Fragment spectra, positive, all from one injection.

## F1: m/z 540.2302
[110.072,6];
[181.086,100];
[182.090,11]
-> Unassigned. RT = 6.4 min

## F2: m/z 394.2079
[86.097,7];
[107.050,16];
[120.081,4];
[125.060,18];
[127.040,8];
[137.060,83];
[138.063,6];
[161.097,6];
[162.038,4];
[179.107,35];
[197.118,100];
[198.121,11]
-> Composition C17H32NO9+; not identified further. RT = 6.4 min.
Assigned peaks: 107.050 C7H7O+; 125.060 C7H9O2+; 127.040 C6H7O3+; 137.060 C8H9O2+; 161.097 C11H13O+; 179.107 C11H15O2+; 197.118 C11H17O3+

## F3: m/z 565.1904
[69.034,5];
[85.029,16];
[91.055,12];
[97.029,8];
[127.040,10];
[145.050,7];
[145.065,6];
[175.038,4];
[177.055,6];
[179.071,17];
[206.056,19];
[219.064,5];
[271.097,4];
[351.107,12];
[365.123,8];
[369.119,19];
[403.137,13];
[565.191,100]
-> Likely formula C25H34O13 ([M+Na]+, ion C25H34NaO13+). Another ion of the same compound would help confirm this. RT = 6.4 min.
Assigned peaks: 69.034 C4H5O+; 85.029 C4H5O2+; 91.055 C7H7+; 97.029 C5H5O2+; 127.040 C6H7O3+; 145.050 C6H9O4+; 145.065 C10H9O+; 175.038 C8H8NaO3+; 177.055 C10H9O3+; 179.071 C10H11O3+; 206.056 C9H11NaO4+•; 219.064 C10H12NaO4+; 271.097 C16H15O4+; 351.107 C15H20NaO8+; 365.123 C16H22NaO8+; 369.119 C17H21O9+; 403.137 C19H24NaO8+; 565.191 C25H34NaO13+ (precursor)

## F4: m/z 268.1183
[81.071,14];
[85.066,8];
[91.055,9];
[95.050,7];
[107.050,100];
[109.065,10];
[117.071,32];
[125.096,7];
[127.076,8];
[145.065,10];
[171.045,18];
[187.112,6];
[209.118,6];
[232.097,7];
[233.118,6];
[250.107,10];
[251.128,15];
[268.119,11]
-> Composition C13H18NO5+; not identified further. RT = 6.4 min.
Assigned peaks: 81.071 C6H9+; 85.066 C5H9O+; 91.055 C7H7+; 95.050 C6H7O+; 107.050 C7H7O+; 109.065 C7H9O+; 117.071 C9H9+; 125.096 C8H13O+; 127.076 C7H11O2+; 145.065 C10H9O+; 171.045 C11H7O2+ loss of C2H11NO3; 209.118 C12H17O3+ loss of CHNO2; 232.097 C13H14NO3+ loss of 2 H2O; 268.119 C13H18NO5+ (precursor)

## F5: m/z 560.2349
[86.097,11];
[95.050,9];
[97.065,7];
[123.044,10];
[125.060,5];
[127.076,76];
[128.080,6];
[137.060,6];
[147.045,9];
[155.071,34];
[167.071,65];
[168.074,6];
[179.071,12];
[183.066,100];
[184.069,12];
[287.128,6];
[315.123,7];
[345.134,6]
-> Likely formula C25H34O13 ([M+NH4]+, ion C25H38NO13+). RT = 6.4 min.
Assigned peaks: 95.050 C6H7O+; 97.065 C6H9O+; 123.044 C7H7O2+; 125.060 C7H9O2+; 127.076 C7H11O2+; 137.060 C8H9O2+; 147.045 C9H7O2+; 155.071 C8H11O3+; 167.071 C9H11O3+; 179.071 C10H11O3+; 183.066 C9H11O4+

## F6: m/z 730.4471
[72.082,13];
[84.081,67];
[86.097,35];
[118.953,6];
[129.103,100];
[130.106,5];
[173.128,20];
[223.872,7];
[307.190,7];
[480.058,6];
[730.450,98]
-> Likely formula C32H59N9O10 ([M+H]+, ion C32H60N9O10+). RT = 6.4 min.
Assigned peaks: 72.082 C4H10N+; 84.081 C5H10N+; 86.097 C5H12N+; 129.103 C6H13N2O+; 307.190 C14H23N6O2+; 730.450 C32H60N9O10+ (precursor)

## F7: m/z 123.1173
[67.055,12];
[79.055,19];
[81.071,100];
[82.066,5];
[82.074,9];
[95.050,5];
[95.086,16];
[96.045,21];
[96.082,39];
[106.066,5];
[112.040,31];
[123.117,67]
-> Composition C9H15+; not identified further. May be an in-source fragment. RT = 6.5 min.
Assigned peaks: 67.055 C5H7+ loss of C4H8; 79.055 C6H7+ loss of C3H8; 81.071 C6H9+ loss of C3H6; 95.086 C7H11+ loss of C2H4; 123.117 C9H15+ (precursor)

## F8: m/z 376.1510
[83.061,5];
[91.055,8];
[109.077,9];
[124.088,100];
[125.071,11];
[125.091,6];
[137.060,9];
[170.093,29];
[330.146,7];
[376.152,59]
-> Likely formula C18H21N3O6 ([M+H]+, ion C18H22N3O6+). RT = 6.5 min.
Assigned peaks: 83.061 C4H7N2+; 91.055 C7H7+; 109.077 C6H9N2+; 124.088 C6H10N3+; 125.071 C6H9N2O+; 137.060 C8H9O2+; 170.093 C7H12N3O2+; 330.146 C17H20N3O4+ loss of CH2O2; 376.152 C18H22N3O6+ (precursor)

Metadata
Source: Cyrtopodium glutiniferum
MS platform: Q Exactive Plus
Preparation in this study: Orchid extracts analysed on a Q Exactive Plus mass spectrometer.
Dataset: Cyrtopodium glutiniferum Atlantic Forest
